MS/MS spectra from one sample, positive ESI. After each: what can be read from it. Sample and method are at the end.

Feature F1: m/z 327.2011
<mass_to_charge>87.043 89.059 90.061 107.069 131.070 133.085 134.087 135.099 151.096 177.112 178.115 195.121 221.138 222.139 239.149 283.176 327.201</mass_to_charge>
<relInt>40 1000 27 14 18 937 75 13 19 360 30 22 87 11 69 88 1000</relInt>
<annotation>"" "C4H9O2+" "" "" "" "C6H13O3+" "" "" "" "C8H17O4+" "" "" "C10H21O5+" "" "C10H23O6+ (C4H8O2 lost)" "" "C14H31O8+ (precursor)"</annotation>
Result: Ion formula C14H31O8+; adduct and structure open. Likely class: Organooxygen compounds. It comes off at 2.4 min.

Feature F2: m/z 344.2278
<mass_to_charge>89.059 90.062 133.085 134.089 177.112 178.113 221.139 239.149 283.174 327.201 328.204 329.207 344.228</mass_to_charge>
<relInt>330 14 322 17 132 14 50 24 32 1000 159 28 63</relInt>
<annotation>"C4H9O2+" "" "C6H13O3+" "" "C8H17O4+" "" "" "" "" "C14H31O8+ (NH3 lost)" "" "" "C14H34NO8+ (precursor)"</annotation>
Result: [M+NH4]+ of C14H30O8: heptaethylene glycol, OCCOCCOCCOCCOCCOCCOCCO. Likely class: Organooxygen compounds. It comes off at 2.4 min.
Ranked candidates for C14H30O8 [M+NH4]+: 97% heptaethylene glycol, OCCOCCOCCOCCOCCOCCOCCO | 3% none of these

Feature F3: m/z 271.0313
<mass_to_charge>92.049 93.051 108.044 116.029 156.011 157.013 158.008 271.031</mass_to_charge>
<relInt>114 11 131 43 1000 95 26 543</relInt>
<annotation>"C6H6N+" "" "C6H6NO+" "" "C6H6NO2S+" "" "C6H8NS2+" "C9H11N4O2S2+ (precursor)"</annotation>
Result: Putatively sulfamethizole (C9H10N4O2S2, [M+H]+): Cc1nnc(NS(=O)(=O)c2ccc(N)cc2)s1. Compound class: Benzenoids > Benzene and substituted derivatives. It comes off at 2.5 min.

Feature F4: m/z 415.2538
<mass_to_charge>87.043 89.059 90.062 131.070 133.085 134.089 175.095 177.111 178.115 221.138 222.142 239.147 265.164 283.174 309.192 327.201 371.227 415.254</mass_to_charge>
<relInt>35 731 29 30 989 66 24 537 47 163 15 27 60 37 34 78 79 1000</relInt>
<annotation>"C4H7O2+" "C4H9O2+" "" "C6H11O3+" "C6H13O3+" "" "C8H15O4+" "C8H17O4+" "" "C10H21O5+" "" "C10H23O6+" "C12H25O6+" "C12H27O7+" "" "C14H31O8+ (C4H8O2 lost)" "C16H35O9+ (C2H4O lost)" "C18H39O10+ (precursor)"</annotation>
Result: Neutral formula C18H38O10 ([M+H]+); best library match Nonaethylene glycol, SMILES OCCOCCOCCOCCOCCOCCOCCOCCOCCO. Class: Organic oxygen compounds / Organooxygen compounds. It comes off at 2.6 min.

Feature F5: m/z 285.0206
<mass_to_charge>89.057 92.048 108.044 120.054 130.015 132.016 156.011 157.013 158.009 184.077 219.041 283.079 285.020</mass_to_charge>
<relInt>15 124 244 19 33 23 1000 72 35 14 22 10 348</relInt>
<annotation>"" "" "C6H6NO+" "" "" "" "C6H6NO2S+" "" "" "" "" "" "C10H10ClN4O2S+ (precursor)"</annotation>
Result: [M+H]+ of C10H9ClN4O2S: Sulfachloropyridazine, Nc1ccc(S(=O)(=O)Nc2ccc(Cl)nn2)cc1. Likely class: Benzene and substituted derivatives. It comes off at 2.8 min.
Ranked candidates for C10H9ClN4O2S [M+H]+: 91% Sulfachloropyridazine, Nc1ccc(S(=O)(=O)Nc2ccc(Cl)nn2)cc1 | 4% Sulfaclozine, Nc1ccc(S(=O)(=O)Nc2cncc(Cl)n2)cc1 | 5% none of these

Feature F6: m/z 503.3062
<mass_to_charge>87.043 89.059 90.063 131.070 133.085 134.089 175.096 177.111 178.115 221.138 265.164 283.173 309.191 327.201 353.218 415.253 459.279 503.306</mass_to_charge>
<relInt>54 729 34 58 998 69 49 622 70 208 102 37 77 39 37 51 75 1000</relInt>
<annotation>"C4H7O2+" "C4H9O2+" "" "C6H11O3+" "C6H13O3+" "" "C8H15O4+" "C8H17O4+" "" "C10H21O5+" "C12H25O6+" "C12H27O7+" "" "C14H31O8+" "" "" "" "C22H47O12+ (precursor)"</annotation>
Result: [M+H]+ of undecaethylene glycol (C22H46O12); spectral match. C(COCCOCCOCCOCCOCCOCCOCCOCCO)OCCOCCO. Compound class: Organic oxygen compounds > Organooxygen compounds. It comes off at 2.8 min.

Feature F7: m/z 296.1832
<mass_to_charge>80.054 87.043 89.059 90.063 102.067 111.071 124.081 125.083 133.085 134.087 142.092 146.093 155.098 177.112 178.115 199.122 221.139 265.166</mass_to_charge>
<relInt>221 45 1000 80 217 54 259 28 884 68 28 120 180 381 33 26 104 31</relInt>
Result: No annotation. It comes off at 3.0 min.

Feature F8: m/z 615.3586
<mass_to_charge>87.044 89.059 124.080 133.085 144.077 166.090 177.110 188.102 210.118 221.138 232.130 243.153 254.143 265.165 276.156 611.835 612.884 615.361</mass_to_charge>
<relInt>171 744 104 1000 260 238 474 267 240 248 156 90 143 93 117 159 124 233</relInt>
<annotation>"C4H7O2+" "C4H9O2+" "" "C6H13O3+" "" "" "" "" "" "C10H21O5+" "" "" "" "C12H25O6+" "" "" "" "C28H55O14+ (precursor)"</annotation>
Result: Ion formula C28H55O14+; adduct and structure open. Another ion of the same compound would help confirm this. It comes off at 3.6 min.

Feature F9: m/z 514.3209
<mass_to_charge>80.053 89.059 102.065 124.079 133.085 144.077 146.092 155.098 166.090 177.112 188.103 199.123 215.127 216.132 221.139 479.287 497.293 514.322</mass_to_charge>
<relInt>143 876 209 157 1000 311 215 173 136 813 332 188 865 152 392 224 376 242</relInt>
<annotation>"" "C4H9O2+" "" "" "C6H13O3+" "" "" "" "" "C8H17O4+" "" "" "C11H19O4+" "" "" "" "C23H45O11+ (NH3 lost)" "C23H48NO11+ (precursor)"</annotation>
Result: Ion C23H48NO11+, likely [M+NH4]+ of C23H44O11; structure open. It comes off at 3.8 min.
Ranked candidates for C23H44O11 [M+NH4]+: 18% O=C(O)CCCCCCCC(=O)OCCOCCOCCOCCOCCOCCOCCO (in silico) | 82% none of these

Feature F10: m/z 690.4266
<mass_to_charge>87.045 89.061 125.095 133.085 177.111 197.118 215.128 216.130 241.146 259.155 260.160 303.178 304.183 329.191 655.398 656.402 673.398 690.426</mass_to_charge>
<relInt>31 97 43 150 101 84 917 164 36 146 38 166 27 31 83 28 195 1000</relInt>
<annotation>"" "" "C8H13O+" "C6H13O3+" "C8H17O4+" "" "C11H19O4+" "" "" "C16H21NO2+•" "" "" "" "" "" "" "C31H61O15+ (NH3 lost)" "C31H64NO15+ (precursor)"</annotation>
Result: Ion C31H64NO15+, likely [M+NH4]+ of C31H60O15; structure open. It comes off at 4.0 min.
Ranked candidates for C31H60O15 [M+NH4]+: 19% O=C(O)CCCCCCCC(=O)OCCOCCOCCOCCOCCOCCOCCOCCOCCOCCOCCO (in silico) | 81% none of these

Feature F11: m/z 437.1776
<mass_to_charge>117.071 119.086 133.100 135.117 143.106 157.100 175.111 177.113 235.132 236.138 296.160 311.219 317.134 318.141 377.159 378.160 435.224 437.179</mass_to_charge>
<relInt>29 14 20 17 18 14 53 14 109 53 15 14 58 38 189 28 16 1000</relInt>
<annotation>"" "C9H11+" "C10H13+" "C10H15+" "C8H15O2+" "C12H13+" "C12H15O+" "" "C14H19O3+" "" "" "" "C16H22NaO5+" "" "C20H25O7+ (H5NaO2 lost)" "" "" "C20H30NaO9+ (precursor)"</annotation>
Result: Ion C20H30NaO9+, likely [M+Na]+ of C20H30O9; structure open. Likely class: Carboxylic acids and derivatives. It comes off at 4.3 min.
Ranked candidates for C20H30O9 [M+Na]+: 11% C=C(CCOC(C)=O)CC1CC(OC(C)=O)C(OC(C)=O)C(CCOC(C)=O)O1 | 9% CC(=O)OC(C)CC(CC(CC1CC2CC(CC(=O)O2)O1)OC(C)=O)OC(C)=O (in silico) | 5% CC(=O)OC(C)CC(CC(CC1CC(OC(C)=O)C=CO1)OC(C)=O)OC(C)=O (in silico) | 4% C=CC(CC(COC(C)=O)OC(C)=O)OC(C=C)CC(COC(C)=O)OC(C)=O | 71% none of these

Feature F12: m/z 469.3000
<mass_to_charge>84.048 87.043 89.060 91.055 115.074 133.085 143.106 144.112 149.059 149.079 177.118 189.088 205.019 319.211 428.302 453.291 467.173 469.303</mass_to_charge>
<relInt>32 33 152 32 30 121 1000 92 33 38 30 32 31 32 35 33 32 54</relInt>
<annotation>"" "" "C4H9O2+" "" "" "C6H13O3+" "C8H15O2+" "" "" "" "" "" "" "" "" "" "" "C22H45O10+ (precursor)"</annotation>
Result: Ion C22H45O10+, likely [M+H]+ of C22H44O10; structure open. Likely class: Fatty Acyls. It comes off at 4.3 min.
Ranked candidates for C22H44O10 [M+H]+: 45% CCCCCC(=O)OCCOCCOCCOCCOCCOCCOCCOCCO | 55% none of these

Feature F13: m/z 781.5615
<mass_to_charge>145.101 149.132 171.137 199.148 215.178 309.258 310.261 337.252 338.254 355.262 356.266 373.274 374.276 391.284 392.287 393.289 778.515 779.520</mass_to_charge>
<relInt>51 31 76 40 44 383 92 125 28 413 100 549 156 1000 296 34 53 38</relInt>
<annotation>"C11H13+" "" "C10H19O2+" "C15H19+" "C16H23+" "" "" "C24H33O+" "" "C24H35O2+" "" "C24H37O3+" "" "C24H39O4+" "" "" "" ""</annotation>
Result: Ion formula C48H77O8+; adduct and structure open. Likely class: Steroids and steroid derivatives. It comes off at 5.1 min.

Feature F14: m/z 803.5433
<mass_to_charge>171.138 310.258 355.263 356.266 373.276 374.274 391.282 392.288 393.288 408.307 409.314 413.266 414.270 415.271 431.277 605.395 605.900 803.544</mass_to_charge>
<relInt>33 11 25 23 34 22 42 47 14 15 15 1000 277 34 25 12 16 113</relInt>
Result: Ion formula C48H76NaO8+; adduct and structure open. Likely class: Steroids and steroid derivatives. It comes off at 5.1 min.

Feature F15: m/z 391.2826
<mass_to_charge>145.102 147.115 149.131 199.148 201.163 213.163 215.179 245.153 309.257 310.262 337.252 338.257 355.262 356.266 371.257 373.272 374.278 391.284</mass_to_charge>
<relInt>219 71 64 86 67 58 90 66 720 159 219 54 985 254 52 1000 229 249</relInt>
<annotation>"" "" "C11H17+" "C15H19+" "C15H21+" "C16H21+" "C16H23+" "C16H21O2+" "C23H33+ (CH6O4 lost)" "" "C24H33O+ (3 H2O lost)" "" "C24H35O2+ (2 H2O lost)" "" "" "C24H37O3+ (H2O lost)" "" "C24H39O4+ (precursor)"</annotation>
Result: Level 3: C24H38O4 | [M+H]+ | 12-Ketolithocholic acid or isomer | C12CCC3C(CC(=O)C4(C)C(C(C)CCC(=O)O)CCC34)C1(C)CCC(O)C2. Belongs to Steroids and steroid derivatives. It comes off at 5.1 min.

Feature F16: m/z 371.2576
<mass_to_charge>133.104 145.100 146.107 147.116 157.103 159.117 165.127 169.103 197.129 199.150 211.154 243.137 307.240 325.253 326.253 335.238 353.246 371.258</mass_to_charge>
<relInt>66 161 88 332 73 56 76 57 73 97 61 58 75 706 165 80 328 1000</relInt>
<annotation>"" "C11H13+" "" "C11H15+" "" "C12H15+" "C11H17O+" "" "" "" "" "C16H19O2+" "C23H31+ (CH2O2 + H2O lost)" "C23H33O+ (CH2O2 lost)" "" "" "C24H33O2+ (H2O lost)" "C24H35O3+ (precursor)"</annotation>
Result: Ion formula C24H35O3+; adduct and structure open. Likely class: Steroids and steroid derivatives. It comes off at 5.1 min.
Ranked candidates for C24H34O3 [M+H]+: 10% CC(CCC(=O)O)C1CCC2C3C=CC4C=CCCC4(C)C3CC(=O)C12C (in silico) | 4% 3-Oxo-5beta-chola-8(14),11-dien-24-oic Acid, CC(CCC(=O)O)C1CCC2=C3CCC4CC(=O)CCC4(C)C3C=CC21C | 86% none of these

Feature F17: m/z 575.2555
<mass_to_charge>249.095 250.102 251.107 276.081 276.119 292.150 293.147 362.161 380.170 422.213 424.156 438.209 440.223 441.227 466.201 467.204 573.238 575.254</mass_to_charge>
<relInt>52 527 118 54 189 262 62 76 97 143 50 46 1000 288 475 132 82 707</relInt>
<annotation>"" "C17H13FN+" "" "C18H11FNO+" "" "" "" "" "" "C29H27FN2+•" "" "" "" "" "" "" "" "C33H36FN2O6+ (precursor)"</annotation>
Result: [M+H]+ of C33H35FN2O6: para-Hydroxyatorvastatin, CC(C)c1c(C(=O)Nc2ccc(O)cc2)c(-c2ccccc2)c(-c2ccc(F)cc2)n1CCC(O)CC(O)CC(=O)O, or an isomer much like it. Likely class: Pyrroles. It comes off at 5.1 min.
Ranked candidates for C33H35FN2O6 [M+H]+: 41% para-Hydroxyatorvastatin, CC(C)c1c(C(=O)Nc2ccc(O)cc2)c(-c2ccccc2)c(-c2ccc(F)cc2)n1CCC(O)CC(O)CC(=O)O | 12% ortho-Hydroxyatorvastatin, CC(C)c1c(C(=O)Nc2ccccc2O)c(-c2ccccc2)c(-c2ccc(F)cc2)n1CCC(O)CC(O)CC(=O)O | 47% none of these

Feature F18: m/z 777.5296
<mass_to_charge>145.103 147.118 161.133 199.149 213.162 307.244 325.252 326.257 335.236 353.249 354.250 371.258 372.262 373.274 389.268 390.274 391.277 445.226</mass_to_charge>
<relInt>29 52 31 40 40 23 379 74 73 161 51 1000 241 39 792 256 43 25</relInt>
<annotation>"" "" "" "" "" "" "C23H33O+" "" "C24H31O+" "" "" "C24H35O3+" "" "" "C24H37O4+" "" "" ""</annotation>
Result: Ion formula C48H73O8+; adduct and structure open. Likely class: Steroids and steroid derivatives. It comes off at 5.2 min.

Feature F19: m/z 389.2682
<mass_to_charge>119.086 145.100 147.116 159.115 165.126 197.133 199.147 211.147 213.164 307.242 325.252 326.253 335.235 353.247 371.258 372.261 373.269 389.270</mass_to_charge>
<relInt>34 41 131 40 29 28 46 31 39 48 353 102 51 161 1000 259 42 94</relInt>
<annotation>"" "C11H13+" "C11H15+" "C12H15+" "" "" "C15H19+" "" "" "C23H31+ (CH6O4 lost)" "C23H33O+ (CH2O2 + H2O lost)" "" "C24H31O+ (3 H2O lost)" "C24H33O2+ (2 H2O lost)" "C24H35O3+ (H2O lost)" "" "" "C24H37O4+ (precursor)"</annotation>
Result: Ion formula C24H37O4+; adduct and structure open. Likely class: Steroids and steroid derivatives. It comes off at 5.2 min.

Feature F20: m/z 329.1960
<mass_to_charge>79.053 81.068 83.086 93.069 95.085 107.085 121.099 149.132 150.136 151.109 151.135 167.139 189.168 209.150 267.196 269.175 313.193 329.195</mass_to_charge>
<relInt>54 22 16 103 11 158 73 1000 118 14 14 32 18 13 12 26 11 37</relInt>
<annotation>"C6H7+" "" "" "C7H9+" "" "C8H11+" "" "C11H17+" "" "" "" "" "" "" "" "" "" "C17H29O6+ (precursor)"</annotation>
Result: Ion C17H29O6+, likely [M+H]+ of C17H28O6; structure open. Likely class: Carboxylic acids and derivatives. It comes off at 5.2 min.

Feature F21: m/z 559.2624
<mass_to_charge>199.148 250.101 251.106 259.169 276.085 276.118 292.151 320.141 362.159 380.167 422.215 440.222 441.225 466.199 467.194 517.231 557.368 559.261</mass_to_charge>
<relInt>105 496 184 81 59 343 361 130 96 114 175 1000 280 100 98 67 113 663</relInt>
<annotation>"" "C17H13FN+" "" "" "C14H14NO5+" "C19H15FN+" "" "" "" "C26H21FN2+•" "C29H27FN2+•" "" "" "C30H28NO4+ (C3H8FNO lost)" "C29H27N2O4+ (C4H9FO lost)" "" "" "C33H36FN2O5+ (precursor)"</annotation>
Result: Ion formula C33H36FN2O5+; adduct and structure open. Likely class: Pyrroles. It comes off at 5.3 min.

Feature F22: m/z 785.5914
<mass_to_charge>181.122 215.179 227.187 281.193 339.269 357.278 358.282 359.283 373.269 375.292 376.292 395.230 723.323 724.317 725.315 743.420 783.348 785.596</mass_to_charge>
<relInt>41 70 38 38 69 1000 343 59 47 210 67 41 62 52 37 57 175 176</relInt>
<annotation>"C11H17O2+" "C16H23+" "" "" "" "C24H37O2+" "" "" "" "" "" "" "" "" "" "" "" "C48H81O8+ (precursor)"</annotation>
Result: Ion formula C48H81O8+; adduct and structure open. Likely class: Steroids and steroid derivatives. It comes off at 5.4 min.
Ranked candidates for C24H40O4 [2M+H]+: 30% ChenoDeoxyCholic acid, CC(CCC(=O)O)C1CCC2C3C(O)CC4CC(O)CCC4(C)C3CCC12C | 14% Deoxycholic acid, CC(CCC(=O)O)C1CCC2C3CCC4CC(O)CCC4(C)C3CC(O)C12C | 8% Hyodeoxycholic acid, CC(CCC(=O)O)C1CCC2C3CC(O)C4CC(O)CCC4(C)C3CCC12C | 6% 1beta,3alpha-Dihydroxy-5beta-cholan-24-oic Acid, CC(CCC(=O)O)C1CCC2C3CCC4CC(O)CC(O)C4(C)C3CCC12C | 5% CC(CCC(=O)O)C1CCC2C3CCC4CC(O)CCC4(C)C3C(O)CC12C | 37% none of these

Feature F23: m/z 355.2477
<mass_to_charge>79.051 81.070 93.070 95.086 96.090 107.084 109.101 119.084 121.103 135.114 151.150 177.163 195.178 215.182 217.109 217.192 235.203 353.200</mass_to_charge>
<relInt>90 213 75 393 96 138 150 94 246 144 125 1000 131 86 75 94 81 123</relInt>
<annotation>"" "C6H9+" "C7H9+" "C7H11+" "" "" "C8H13+" "C9H11+" "" "" "" "C13H21+" "" "" "" "" "" ""</annotation>
Result: Ion formula C20H35O5+; adduct and structure open. It comes off at 5.7 min.

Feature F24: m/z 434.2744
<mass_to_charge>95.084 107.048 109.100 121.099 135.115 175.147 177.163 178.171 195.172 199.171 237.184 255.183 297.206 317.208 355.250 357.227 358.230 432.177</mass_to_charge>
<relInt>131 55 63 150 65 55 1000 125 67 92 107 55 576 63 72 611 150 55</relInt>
<annotation>"" "" "C8H13+" "" "C10H15+" "C13H19+" "C13H21+" "" "" "" "C15H25O2+" "" "C17H29O4+" "" "" "" "" ""</annotation>
Result: Ion C21H40NO8+, likely [M+NH4]+ of C21H36O8; structure open. Likely class: Carboxylic acids and derivatives. It comes off at 5.7 min.
Ranked candidates for C21H36O8 [M+NH4]+: 7% [7-acetyloxy-4,4-bis(3-acetyloxypropyl)heptyl] acetate, CC(=O)OCCCC(CCCOC(C)=O)(CCCOC(C)=O)CCCOC(C)=O | 5% [(2S,3S,4R)-2,3,4-triacetyloxytridecyl] acetate, CCCCCCCCCC(OC(C)=O)C(OC(C)=O)C(COC(C)=O)OC(C)=O | 88% none of these

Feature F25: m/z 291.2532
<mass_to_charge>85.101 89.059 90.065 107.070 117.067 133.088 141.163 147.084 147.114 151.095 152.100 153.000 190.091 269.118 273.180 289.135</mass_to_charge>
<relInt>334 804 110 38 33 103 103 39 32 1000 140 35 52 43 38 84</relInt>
<annotation>"C6H13+" "" "" "" "" "" "C10H21+" "" "" "C6H15O4+" "" "" "" "" "" ""</annotation>
Result: Ion C16H35O4+, likely [M+H]+ of C16H34O4; structure open. Likely class: Organooxygen compounds. It comes off at 5.9 min.
Ranked candidates for C16H34O4 [M+H]+: 30% 2-[2-(2-decoxyethoxy)ethoxy]ethanol, CCCCCCCCCCOCCOCCOCCO | 16% 2-[2-[2-(8-methylnonoxy)ethoxy]ethoxy]ethanol, CC(C)CCCCCCCOCCOCCOCCO | 6% 2-[2-[2-(7-methylnonoxy)ethoxy]ethoxy]ethanol, CCC(C)CCCCCCOCCOCCOCCO | 6% 2-[2-[2-(3-methylnonoxy)ethoxy]ethoxy]ethanol, CCCCCCC(C)CCOCCOCCOCCO | 42% none of these

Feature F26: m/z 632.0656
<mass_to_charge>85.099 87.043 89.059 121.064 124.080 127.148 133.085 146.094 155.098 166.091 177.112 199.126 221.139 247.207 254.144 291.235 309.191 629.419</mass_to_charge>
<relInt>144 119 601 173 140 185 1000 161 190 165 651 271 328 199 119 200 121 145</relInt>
<annotation>"" "C4H7O2+" "C4H9O2+" "" "" "" "C6H13O3+" "" "" "" "" "" "C11H17N4O+" "" "" "" "" ""</annotation>
Result: Formula only (level 4): C20H20BrF2N9O8, [M+H]+. It comes off at 6.1 min.

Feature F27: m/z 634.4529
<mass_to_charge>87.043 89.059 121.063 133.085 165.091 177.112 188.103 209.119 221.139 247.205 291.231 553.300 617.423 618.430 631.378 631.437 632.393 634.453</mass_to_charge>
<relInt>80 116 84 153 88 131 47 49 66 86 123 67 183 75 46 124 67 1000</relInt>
<annotation>"C4H7O2+" "C4H9O2+" "" "C6H13O3+" "C10H13O2+" "C8H17O4+" "" "C15H15N+•" "C10H21O5+" "C17H27O+" "C19H31O2+" "" "C33H61O10+ (NH3 lost)" "" "" "" "" "C33H64NO10+ (precursor)"</annotation>
Result: Ion formula C33H64NO10+; adduct and structure open. Likely class: Phenol ethers. It comes off at 6.4 min.

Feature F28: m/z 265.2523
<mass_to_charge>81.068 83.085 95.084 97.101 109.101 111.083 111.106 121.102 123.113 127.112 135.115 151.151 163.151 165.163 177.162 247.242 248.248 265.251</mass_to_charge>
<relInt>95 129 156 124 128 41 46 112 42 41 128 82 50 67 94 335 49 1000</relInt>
<annotation>"" "C6H11+" "C7H11+" "C7H13+" "C8H13+" "" "" "" "" "C8H15O+" "" "" "" "C12H21+" "" "C18H31+ (H2O lost)" "" "C18H33O+ (precursor)"</annotation>
Result: Ion formula C18H33O+; adduct and structure open. It comes off at 6.4 min.

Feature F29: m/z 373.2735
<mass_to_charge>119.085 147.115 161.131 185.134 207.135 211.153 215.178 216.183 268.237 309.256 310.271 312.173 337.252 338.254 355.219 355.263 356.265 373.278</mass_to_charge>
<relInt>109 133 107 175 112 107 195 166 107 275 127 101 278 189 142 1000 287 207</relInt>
<annotation>"C9H11+" "" "C12H17+" "" "" "" "C16H23+" "" "" "C23H33+ (CH2O2 + H2O lost)" "" "" "C24H33O+ (2 H2O lost)" "" "" "C24H35O2+ (H2O lost)" "" ""</annotation>
Result: Ion formula C24H37O3+; adduct and structure open. It comes off at 6.6 min.

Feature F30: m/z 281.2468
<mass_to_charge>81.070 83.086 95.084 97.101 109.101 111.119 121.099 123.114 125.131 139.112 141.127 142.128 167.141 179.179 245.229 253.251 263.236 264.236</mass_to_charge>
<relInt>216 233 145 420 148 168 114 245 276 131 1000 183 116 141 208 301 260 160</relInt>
<annotation>"C6H9+" "C6H11+" "" "C7H13+" "C8H13+" "" "" "" "C9H17+" "C9H15O+" "C9H17O+" "" "" "C13H23+" "" "" "C18H31O+ (H2O lost)" ""</annotation>
Result: Ion formula C18H33O2+; adduct and structure open. It comes off at 6.7 min.

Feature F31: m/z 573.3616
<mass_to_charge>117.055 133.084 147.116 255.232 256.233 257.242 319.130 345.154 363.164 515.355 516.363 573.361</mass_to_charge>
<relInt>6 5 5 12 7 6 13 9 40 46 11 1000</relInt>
<annotation>"C5H9O3+" "" "C11H15+" "" "" "" "" "" "C16H27O9+" "" "" "C28H54NaO10+ (precursor)"</annotation>
Result: Ion C28H54NaO10+, likely [M+Na]+ of C28H54O10; structure open. It comes off at 6.9 min.
Ranked candidates for C28H54O10 [M+Na]+: 22% CCCCCCCCCCCCCC(=O)OCCOCCOCCOCCOCCOCCOCC(=O)O (in silico) | 78% none of these

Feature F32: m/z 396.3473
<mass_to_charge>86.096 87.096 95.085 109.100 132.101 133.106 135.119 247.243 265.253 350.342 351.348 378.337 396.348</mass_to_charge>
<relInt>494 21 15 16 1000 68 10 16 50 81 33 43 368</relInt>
<annotation>"C5H12N+" "" "C7H11+" "" "C6H14NO2+" "" "" "" "" "C23H44NO+ (CH2O2 lost)" "" "" "C24H46NO3+ (precursor)"</annotation>
Result: C24H45NO3, seen as [M+H]+: FA 18:1 amide of leucine. The chain is known only by its carbons and double bonds. Class: N-acyl amide. It comes off at 7.6 min.

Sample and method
Organism or sample type: Homo sapiens
Acquired on: maXis impact HD
Preparation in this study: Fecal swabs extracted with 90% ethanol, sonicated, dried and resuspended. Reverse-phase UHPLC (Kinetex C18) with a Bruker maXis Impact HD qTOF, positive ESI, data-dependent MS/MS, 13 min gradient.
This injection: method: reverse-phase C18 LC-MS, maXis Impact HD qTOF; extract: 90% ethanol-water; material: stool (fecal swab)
Project: American Gut Phase 1 - Metabolomics
Keywords: human, stool, fecal, metabolome
